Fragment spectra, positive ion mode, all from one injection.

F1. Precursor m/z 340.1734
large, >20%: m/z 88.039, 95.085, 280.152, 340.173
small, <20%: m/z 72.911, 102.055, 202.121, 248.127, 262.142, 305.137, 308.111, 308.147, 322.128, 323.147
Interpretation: Fragment formulas: 280.152 C15H22NO4+, 95.085 C7H11+, 88.039 C3H6NO2+. Ion formula C17H26NO6+; adduct and structure open. (p = 1.00). tR 4.5 min.

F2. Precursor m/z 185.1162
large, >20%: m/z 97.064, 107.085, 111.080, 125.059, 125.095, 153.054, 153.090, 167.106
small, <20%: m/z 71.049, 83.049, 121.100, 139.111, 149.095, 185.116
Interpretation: Ion C10H17O3+, likely [M+H]+ of C10H16O3; structure open. (p = 0.90). tR 4.6 min.

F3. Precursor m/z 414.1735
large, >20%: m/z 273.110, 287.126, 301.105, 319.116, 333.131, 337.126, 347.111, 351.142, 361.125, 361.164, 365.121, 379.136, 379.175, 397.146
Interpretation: Ion C19H28NO9+, likely [M+NH4]+ of C19H24O9; structure open. (p = 0.96). tR 4.6 min.

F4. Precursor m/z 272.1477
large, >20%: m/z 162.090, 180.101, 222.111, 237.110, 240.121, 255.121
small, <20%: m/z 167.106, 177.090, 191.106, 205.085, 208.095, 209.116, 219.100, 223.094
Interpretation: Ion formula C13H22NO5+; adduct and structure open. (p = 1.00). tR 4.6 min.

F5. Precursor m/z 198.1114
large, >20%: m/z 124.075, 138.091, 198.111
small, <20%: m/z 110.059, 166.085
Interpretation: Peaks explained: 166.085 C9H12NO2+, 138.091 C8H12NO+, 124.075 C7H10NO+, 110.059 C6H8NO+. Ion C10H16NO3+, likely [M+H]+ of C10H15NO3; structure open. (p = 0.73). tR 4.7 min.

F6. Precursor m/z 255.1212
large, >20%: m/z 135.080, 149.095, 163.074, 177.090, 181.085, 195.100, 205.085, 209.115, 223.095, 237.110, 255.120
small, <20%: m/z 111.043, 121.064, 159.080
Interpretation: Peaks explained: 223.095 C12H15O4+, 205.085 C12H13O3+, 177.090 C11H13O2+. Ion formula C13H19O5+; adduct and structure open. (p = 1.00). tR 4.6 min.

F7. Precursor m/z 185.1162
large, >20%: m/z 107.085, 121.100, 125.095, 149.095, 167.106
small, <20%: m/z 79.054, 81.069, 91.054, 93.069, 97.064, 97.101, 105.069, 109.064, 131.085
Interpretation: Fragment formulas: 149.095 C10H13O+, 107.085 C8H11+. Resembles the [M+H-H2O]+ spectrum of 3-hydroxy-4-decenoic acid (CCCCCC=CC(O)CC(=O)O, m/z 169.1223); the precursor differs by +O. (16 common, 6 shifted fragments) That gives C10H17O3+. The scaffold is a hypothesis. tR 4.5 min.

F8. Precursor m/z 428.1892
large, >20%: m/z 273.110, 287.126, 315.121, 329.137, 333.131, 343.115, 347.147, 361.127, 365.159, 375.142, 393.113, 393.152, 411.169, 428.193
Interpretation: Ion C20H30NO9+, likely [M+NH4]+ of C20H26O9; structure open. (p = 0.97). tR 4.6 min.

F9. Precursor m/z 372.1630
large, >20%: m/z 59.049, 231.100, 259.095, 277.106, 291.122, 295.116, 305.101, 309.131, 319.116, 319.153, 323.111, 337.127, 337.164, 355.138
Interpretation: Peaks explained: 355.138 C17H23O8+, 337.127 C17H21O7+, 309.131 C16H21O6+. Ion C17H26NO8+, likely [M+NH4]+ of C17H22O8; structure open. (p = 0.94). tR 4.5 min.

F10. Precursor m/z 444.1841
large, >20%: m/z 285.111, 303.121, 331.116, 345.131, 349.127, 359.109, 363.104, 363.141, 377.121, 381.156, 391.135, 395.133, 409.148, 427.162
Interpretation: Ion formula C20H30NO10+; adduct and structure open. (p = 1.00). tR 4.5 min.

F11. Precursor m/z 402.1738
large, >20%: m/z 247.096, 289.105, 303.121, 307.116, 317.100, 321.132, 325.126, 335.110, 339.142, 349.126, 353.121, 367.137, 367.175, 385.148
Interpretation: Peaks explained: 385.148 C18H25O9+, 367.137 C18H23O8+, 349.126 C18H21O7+, 339.142 C17H23O7+, 321.132 C17H21O6+, 307.116 C16H19O6+. Ion C18H28NO9+, likely [M+NH4]+ of C18H24O9; structure open. (p = 0.99). tR 4.6 min.

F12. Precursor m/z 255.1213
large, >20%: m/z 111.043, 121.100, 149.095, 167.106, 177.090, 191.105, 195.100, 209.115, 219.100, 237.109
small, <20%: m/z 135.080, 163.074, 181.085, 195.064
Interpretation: Fragment formulas: 195.100 C11H15O3+, 177.090 C11H13O2+, 167.106 C10H15O2+, 111.043 C6H7O2+. Ion formula C13H19O5+; adduct and structure open. (p = 0.99). tR 4.5 min.

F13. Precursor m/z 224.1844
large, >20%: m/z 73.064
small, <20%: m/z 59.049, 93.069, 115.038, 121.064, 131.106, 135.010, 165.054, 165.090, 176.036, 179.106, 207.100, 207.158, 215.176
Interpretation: Ion C10H26NO4+, likely [M+NH4]+ of C10H22O4; structure open. (p = 0.95). tR 4.5 min.

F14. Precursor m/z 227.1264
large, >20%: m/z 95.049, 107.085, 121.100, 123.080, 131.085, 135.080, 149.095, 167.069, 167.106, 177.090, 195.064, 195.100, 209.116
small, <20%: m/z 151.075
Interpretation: Main product ions: 209.116 C12H17O3+, 177.090 C11H13O2+, 167.069 C9H11O3+, 149.095 C10H13O+. Ion C12H19O4+, likely [M+H]+ of C12H18O4; structure open. (p = 0.86). tR 4.5 min.

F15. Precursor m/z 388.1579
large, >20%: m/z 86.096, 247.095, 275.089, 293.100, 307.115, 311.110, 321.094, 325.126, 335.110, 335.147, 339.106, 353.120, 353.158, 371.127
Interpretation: Main product ions: 353.120 C17H21O8+, 325.126 C16H21O7+, 293.100 C15H17O6+. Ion formula C17H26NO9+; adduct and structure open. (p = 1.00). tR 4.5 min.

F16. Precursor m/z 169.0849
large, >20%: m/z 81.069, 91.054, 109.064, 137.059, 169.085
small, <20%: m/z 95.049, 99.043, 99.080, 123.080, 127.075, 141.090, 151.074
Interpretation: Ion formula C9H13O3+; adduct and structure open. (p = 1.00). tR 4.6 min.

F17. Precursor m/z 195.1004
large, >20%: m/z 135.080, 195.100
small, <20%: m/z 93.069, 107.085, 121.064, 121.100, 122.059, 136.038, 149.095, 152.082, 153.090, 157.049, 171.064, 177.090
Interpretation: Fragment formulas: 153.090 C9H13O2+, 135.080 C9H11O+. Ion formula C11H15O3+; adduct and structure open. (p = 1.00). tR 4.5 min.

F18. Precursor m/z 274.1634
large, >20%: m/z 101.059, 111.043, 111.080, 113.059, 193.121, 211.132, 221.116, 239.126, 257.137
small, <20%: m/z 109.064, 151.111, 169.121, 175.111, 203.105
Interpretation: Ion formula C13H24NO5+; adduct and structure open. (p = 1.00). tR 4.6 min.

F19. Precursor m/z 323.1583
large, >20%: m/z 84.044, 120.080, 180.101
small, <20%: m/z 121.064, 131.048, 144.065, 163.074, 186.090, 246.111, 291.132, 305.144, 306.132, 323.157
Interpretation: Ion formula C16H23N2O5+; adduct and structure open. Likely class: Carboxylic acids and derivatives. (p = 1.00). tR 4.5 min.

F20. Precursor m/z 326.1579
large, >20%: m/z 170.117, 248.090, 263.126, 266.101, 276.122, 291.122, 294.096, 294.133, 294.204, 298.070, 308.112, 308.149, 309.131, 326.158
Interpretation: Ion formula C16H24NO6+; adduct and structure open. (p = 1.00). tR 4.5 min.

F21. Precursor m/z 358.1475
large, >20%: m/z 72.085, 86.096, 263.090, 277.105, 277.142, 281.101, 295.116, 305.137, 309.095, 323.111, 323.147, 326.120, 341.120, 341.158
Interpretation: Ion formula C16H24NO8+; adduct and structure open. (p = 1.00). tR 4.7 min.

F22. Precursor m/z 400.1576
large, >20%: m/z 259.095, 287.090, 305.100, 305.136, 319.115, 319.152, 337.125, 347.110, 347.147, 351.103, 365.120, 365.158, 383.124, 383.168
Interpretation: Peaks explained: 365.120 C18H21O8+, 337.125 C17H21O7+, 319.115 C17H19O6+, 305.100 C16H17O6+. Ion formula C18H26NO9+; adduct and structure open. (p = 1.00). tR 4.5 min.

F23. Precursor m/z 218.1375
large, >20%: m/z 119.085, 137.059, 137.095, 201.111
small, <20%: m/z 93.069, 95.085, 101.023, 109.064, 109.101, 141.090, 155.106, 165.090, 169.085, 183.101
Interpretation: Ion formula C10H20NO4+; adduct and structure open. (p = 1.00). tR 4.6 min.

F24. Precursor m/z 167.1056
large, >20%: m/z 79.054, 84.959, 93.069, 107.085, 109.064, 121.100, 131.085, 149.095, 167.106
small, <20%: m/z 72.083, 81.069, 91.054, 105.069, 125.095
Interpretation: Ion formula C10H15O2+; adduct and structure open. Possibly formed in the source. (p = 1.00). tR 4.5 min.

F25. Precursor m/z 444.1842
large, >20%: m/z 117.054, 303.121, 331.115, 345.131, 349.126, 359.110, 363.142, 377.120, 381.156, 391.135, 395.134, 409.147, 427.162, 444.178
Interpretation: Fragments: 409.147 C20H25O9+, 117.054 C5H9O3+. Ion C20H30NO10+, likely [M+NH4]+ of C20H26O10; structure open. (p = 0.95). tR 4.6 min.

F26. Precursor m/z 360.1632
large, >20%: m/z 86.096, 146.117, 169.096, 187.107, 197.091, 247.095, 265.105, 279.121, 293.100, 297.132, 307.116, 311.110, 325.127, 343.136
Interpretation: Ion formula C16H26NO8+; adduct and structure open. (p = 0.99). tR 4.6 min.

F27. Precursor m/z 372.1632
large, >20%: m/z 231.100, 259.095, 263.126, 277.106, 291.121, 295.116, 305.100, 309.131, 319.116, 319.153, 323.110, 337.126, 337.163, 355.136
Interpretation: Main product ions: 355.136 C17H23O8+, 337.126 C17H21O7+. Ion formula C17H26NO8+; adduct and structure open. (p = 1.00). tR 4.7 min.

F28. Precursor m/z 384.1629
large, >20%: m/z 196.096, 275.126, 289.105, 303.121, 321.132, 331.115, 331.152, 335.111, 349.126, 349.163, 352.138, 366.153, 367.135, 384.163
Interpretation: Assigned ions: 349.126 C18H21O7+, 331.115 C18H19O6+, 321.132 C17H21O6+, 196.096 C10H14NO3+. Ion formula C18H26NO8+; adduct and structure open. (p = 1.00). tR 4.6 min.

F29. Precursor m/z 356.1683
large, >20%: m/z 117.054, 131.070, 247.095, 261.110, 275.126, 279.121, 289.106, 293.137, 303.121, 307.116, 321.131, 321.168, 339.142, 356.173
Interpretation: Fragment formulas: 339.142 C17H23O7+, 321.131 C17H21O6+, 293.137 C16H21O5+, 247.095 C14H15O4+. Ion formula C17H26NO7+; adduct and structure open. (p = 1.00). tR 4.7 min.

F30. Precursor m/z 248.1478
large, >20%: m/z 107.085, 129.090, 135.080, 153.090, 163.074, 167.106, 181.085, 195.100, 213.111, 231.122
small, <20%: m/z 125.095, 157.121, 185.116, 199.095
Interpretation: Ion C11H22NO5+, likely [M+NH4]+ of C11H18O5; structure open. (p = 0.99). tR 4.6 min.

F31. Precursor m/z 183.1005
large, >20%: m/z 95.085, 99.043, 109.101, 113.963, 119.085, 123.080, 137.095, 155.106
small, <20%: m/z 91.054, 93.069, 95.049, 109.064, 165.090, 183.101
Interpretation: Peaks explained: 155.106 C9H15O2+, 137.095 C9H13O+, 123.080 C8H11O+. Ion formula C10H15O3+; adduct and structure open. (p = 1.00). tR 4.5 min.

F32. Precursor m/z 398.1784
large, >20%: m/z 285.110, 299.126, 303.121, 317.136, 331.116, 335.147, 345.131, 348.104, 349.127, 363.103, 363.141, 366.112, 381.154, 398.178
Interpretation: Ion C19H28NO8+, likely [M+NH4]+ of C19H24O8; structure open. (p = 0.97). tR 4.5 min.

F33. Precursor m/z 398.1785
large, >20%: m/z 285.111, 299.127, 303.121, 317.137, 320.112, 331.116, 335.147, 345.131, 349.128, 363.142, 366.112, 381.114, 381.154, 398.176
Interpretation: Assigned ions: 363.142 C19H23O7+, 345.131 C19H21O6+, 317.137 C18H21O5+. Ion C19H28NO8+, likely [M+NH4]+ of C19H24O8; structure open. (p = 0.96). tR 4.6 min.

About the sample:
Source given for the study: environmental samples
Extract: PPL solid-phase extraction
Material: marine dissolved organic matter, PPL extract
Method: laboratory 30
Study: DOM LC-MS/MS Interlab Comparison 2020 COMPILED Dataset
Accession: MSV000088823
